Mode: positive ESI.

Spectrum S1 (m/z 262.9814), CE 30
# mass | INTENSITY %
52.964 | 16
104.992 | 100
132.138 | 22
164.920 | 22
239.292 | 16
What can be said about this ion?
No confident match or formula. tR 26.7 min.

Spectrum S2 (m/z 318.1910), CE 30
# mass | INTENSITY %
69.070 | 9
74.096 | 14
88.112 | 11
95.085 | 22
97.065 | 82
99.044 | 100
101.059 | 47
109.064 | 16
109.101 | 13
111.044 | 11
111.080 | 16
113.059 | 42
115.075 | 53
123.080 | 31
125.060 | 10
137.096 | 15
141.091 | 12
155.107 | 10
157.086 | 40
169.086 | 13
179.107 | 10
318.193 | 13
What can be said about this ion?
Ion C15H28NO6+, likely [M+NH4]+ of C15H24O6; structure open. Confidence 0.91. tR 26.7 min.
Fragment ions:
m/z 318.193 C15H28NO6+ precursor
m/z 169.086 C9H13O3+
m/z 157.086 C8H13O3+
m/z 155.107 C9H15O2+
m/z 141.091 C8H13O2+
m/z 137.096 C9H13O+
m/z 125.060 C7H9O2+
m/z 123.080 C8H11O+
m/z 115.075 C6H11O2+
m/z 113.059 C6H9O2+
m/z 111.080 C7H11O+
m/z 111.044 C6H7O2+
m/z 109.101 C8H13+
m/z 109.064 C7H9O+
m/z 101.059 C5H9O2+
m/z 99.044 C5H7O2+
m/z 97.065 C6H9O+
m/z 95.085 C7H11+
m/z 69.070 C5H9+

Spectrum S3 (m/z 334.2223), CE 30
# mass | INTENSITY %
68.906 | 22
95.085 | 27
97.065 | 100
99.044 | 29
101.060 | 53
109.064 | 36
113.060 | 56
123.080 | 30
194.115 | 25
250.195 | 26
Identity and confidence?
The ion is C16H32NO6+. Confidence 0.96. tR 26.8 min.
Fragment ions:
m/z 123.080 C8H11O+
m/z 113.060 C6H9O2+
m/z 109.064 C7H9O+
m/z 101.060 C5H9O2+
m/z 99.044 C5H7O2+
m/z 97.065 C6H9O+
m/z 95.085 C7H11+

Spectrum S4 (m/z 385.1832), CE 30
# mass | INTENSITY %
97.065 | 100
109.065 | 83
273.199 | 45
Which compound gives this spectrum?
Ion C17H30NaO8+, likely [M+Na]+ of C17H30O8; structure open. This ion alone may not settle the call. Confidence 0.90. tR 26.8 min.
Fragment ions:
m/z 109.065 C7H9O+
m/z 97.065 C6H9O+

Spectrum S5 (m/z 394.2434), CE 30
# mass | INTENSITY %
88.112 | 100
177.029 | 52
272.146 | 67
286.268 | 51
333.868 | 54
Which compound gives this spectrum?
Unassigned. tR 26.7 min.

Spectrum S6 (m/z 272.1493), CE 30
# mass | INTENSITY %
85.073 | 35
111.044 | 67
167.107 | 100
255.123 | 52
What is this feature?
The ion is C13H22NO5+. Confidence 0.92. tR 27.0 min.
Fragment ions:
m/z 255.123 C13H19O5+
m/z 167.107 C10H15O2+
m/z 111.044 C6H7O2+

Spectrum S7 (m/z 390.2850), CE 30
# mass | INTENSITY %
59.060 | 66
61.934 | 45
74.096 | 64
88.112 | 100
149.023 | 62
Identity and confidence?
The ion is C20H40NO6+. This ion alone may not settle the call. Confidence 0.91. tR 27.0 min.
Fragment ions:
m/z 149.023 C8H5O3+
m/z 88.112 C5H14N+
m/z 74.096 C4H12N+

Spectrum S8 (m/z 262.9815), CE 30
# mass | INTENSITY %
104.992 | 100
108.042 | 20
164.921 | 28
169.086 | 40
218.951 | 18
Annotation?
No confident match or formula. tR 26.8 min.

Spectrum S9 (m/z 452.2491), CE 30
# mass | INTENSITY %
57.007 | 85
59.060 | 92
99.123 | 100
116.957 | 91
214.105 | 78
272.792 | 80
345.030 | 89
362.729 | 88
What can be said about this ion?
Not annotated. tR 26.8 min.

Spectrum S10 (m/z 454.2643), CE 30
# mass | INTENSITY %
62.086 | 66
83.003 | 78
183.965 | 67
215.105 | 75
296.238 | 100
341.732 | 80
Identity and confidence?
Not annotated. tR 26.7 min.

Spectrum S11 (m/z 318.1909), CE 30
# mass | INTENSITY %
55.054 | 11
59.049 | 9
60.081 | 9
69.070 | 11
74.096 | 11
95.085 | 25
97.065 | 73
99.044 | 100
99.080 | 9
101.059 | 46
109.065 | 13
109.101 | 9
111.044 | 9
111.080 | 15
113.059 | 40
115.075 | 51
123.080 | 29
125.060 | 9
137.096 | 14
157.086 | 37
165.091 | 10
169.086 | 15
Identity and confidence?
The ion is C15H28NO6+. Confidence 0.94. tR 26.9 min.
Fragment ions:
m/z 169.086 C9H13O3+
m/z 165.091 C10H13O2+
m/z 157.086 C8H13O3+
m/z 137.096 C9H13O+
m/z 125.060 C7H9O2+
m/z 123.080 C8H11O+
m/z 115.075 C6H11O2+
m/z 113.059 C6H9O2+
m/z 111.080 C7H11O+
m/z 111.044 C6H7O2+
m/z 109.101 C8H13+
m/z 109.065 C7H9O+
m/z 101.059 C5H9O2+
m/z 99.080 C6H11O+
m/z 99.044 C5H7O2+
m/z 97.065 C6H9O+
m/z 95.085 C7H11+
m/z 69.070 C5H9+
m/z 59.049 C3H7O+
m/z 55.054 C4H7+

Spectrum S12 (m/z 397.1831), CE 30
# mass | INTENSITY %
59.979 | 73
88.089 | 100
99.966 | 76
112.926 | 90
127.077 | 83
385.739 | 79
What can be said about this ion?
No confident match or formula. tR 26.8 min.

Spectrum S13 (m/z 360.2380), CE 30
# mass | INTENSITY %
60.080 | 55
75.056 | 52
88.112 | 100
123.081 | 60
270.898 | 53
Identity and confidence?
The ion is C18H34NO6+. Confidence 0.91. tR 27.0 min.
Fragment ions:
m/z 123.081 C8H11O+
m/z 88.112 C5H14N+
m/z 60.080 C3H10N+

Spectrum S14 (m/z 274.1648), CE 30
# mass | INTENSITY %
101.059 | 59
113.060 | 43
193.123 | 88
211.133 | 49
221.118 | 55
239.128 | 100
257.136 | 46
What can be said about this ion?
The ion is C13H24NO5+. Confidence 1.00. tR 27.0 min.
Fragment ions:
m/z 239.128 C13H19O4+
m/z 221.118 C13H17O3+
m/z 211.133 C12H19O3+
m/z 193.123 C12H17O2+
m/z 113.060 C6H9O2+
m/z 101.059 C5H9O2+

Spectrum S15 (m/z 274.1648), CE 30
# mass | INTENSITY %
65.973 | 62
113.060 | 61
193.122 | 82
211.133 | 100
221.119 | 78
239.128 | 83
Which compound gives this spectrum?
Ion C13H24NO5+, likely [M+NH4]+ of C13H20O5; structure open. Confidence 0.97. tR 26.9 min.
Fragment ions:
m/z 239.128 C13H19O4+
m/z 211.133 C12H19O3+
m/z 193.122 C12H17O2+
m/z 113.060 C6H9O2+

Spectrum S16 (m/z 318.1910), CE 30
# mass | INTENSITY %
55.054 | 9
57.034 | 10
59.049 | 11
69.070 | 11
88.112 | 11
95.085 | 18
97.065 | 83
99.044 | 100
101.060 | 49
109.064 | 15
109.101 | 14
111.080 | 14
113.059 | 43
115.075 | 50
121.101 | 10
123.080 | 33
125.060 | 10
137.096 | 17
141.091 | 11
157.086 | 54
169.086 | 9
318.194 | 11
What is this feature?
Ion C15H28NO6+, likely [M+NH4]+ of C15H24O6; structure open. Confidence 0.87. tR 26.8 min.
Fragment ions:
m/z 318.194 C15H28NO6+ precursor
m/z 169.086 C9H13O3+
m/z 157.086 C8H13O3+
m/z 141.091 C8H13O2+
m/z 137.096 C9H13O+
m/z 125.060 C7H9O2+
m/z 123.080 C8H11O+
m/z 121.101 C9H13+
m/z 115.075 C6H11O2+
m/z 113.059 C6H9O2+
m/z 111.080 C7H11O+
m/z 109.101 C8H13+
m/z 109.064 C7H9O+
m/z 101.060 C5H9O2+
m/z 99.044 C5H7O2+
m/z 97.065 C6H9O+
m/z 95.085 C7H11+
m/z 69.070 C5H9+
m/z 59.049 C3H7O+
m/z 57.034 C3H5O+
m/z 55.054 C4H7+

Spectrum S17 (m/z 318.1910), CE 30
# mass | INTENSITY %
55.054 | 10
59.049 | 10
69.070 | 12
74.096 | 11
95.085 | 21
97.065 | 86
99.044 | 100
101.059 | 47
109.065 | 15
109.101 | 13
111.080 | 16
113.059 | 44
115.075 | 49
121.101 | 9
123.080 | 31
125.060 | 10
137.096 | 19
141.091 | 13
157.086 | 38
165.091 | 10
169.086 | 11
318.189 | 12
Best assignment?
The ion is C15H28NO6+. Confidence 0.94. tR 27.0 min.
Fragment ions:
m/z 318.189 C15H28NO6+ precursor
m/z 169.086 C9H13O3+
m/z 165.091 C10H13O2+
m/z 157.086 C8H13O3+
m/z 141.091 C8H13O2+
m/z 137.096 C9H13O+
m/z 125.060 C7H9O2+
m/z 123.080 C8H11O+
m/z 121.101 C9H13+
m/z 115.075 C6H11O2+
m/z 113.059 C6H9O2+
m/z 111.080 C7H11O+
m/z 109.101 C8H13+
m/z 109.065 C7H9O+
m/z 101.059 C5H9O2+
m/z 99.044 C5H7O2+
m/z 97.065 C6H9O+
m/z 95.085 C7H11+
m/z 69.070 C5H9+
m/z 59.049 C3H7O+
m/z 55.054 C4H7+

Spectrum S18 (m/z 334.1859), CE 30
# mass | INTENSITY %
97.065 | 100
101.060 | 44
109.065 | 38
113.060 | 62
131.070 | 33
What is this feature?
The ion is C15H28NO7+. Confidence 0.91. tR 26.6 min.
Fragment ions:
m/z 131.070 C6H11O3+
m/z 113.060 C6H9O2+
m/z 109.065 C7H9O+
m/z 101.060 C5H9O2+
m/z 97.065 C6H9O+

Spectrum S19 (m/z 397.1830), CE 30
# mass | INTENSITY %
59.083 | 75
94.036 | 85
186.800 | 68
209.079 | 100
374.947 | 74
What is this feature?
Unassigned. tR 26.7 min.

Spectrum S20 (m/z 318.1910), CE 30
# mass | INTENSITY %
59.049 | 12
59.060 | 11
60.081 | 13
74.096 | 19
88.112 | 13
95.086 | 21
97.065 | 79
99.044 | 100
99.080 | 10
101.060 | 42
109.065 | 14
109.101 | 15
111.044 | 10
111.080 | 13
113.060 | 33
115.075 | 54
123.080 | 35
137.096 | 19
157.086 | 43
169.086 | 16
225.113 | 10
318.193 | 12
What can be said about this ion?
Ion C15H28NO6+, likely [M+NH4]+ of C15H24O6; structure open. Confidence 0.92. tR 26.6 min.
Fragment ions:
m/z 318.193 C15H28NO6+ precursor
m/z 169.086 C9H13O3+
m/z 157.086 C8H13O3+
m/z 137.096 C9H13O+
m/z 123.080 C8H11O+
m/z 115.075 C6H11O2+
m/z 113.060 C6H9O2+
m/z 111.080 C7H11O+
m/z 111.044 C6H7O2+
m/z 109.101 C8H13+
m/z 109.065 C7H9O+
m/z 101.060 C5H9O2+
m/z 99.080 C6H11O+
m/z 99.044 C5H7O2+
m/z 97.065 C6H9O+
m/z 95.086 C7H11+
m/z 59.049 C3H7O+

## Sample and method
Mass spectrometer: Thermo Orbitrap ID-X Tribrid
Sample metadata: run type: pooled QC; method: positive mode lipidomics, C18; chromatography: Reversed phase; Thermo Accucore Vanquish C18+ UHPLC (100 x 2.1mm, 1.5um); material: Worms
Dataset: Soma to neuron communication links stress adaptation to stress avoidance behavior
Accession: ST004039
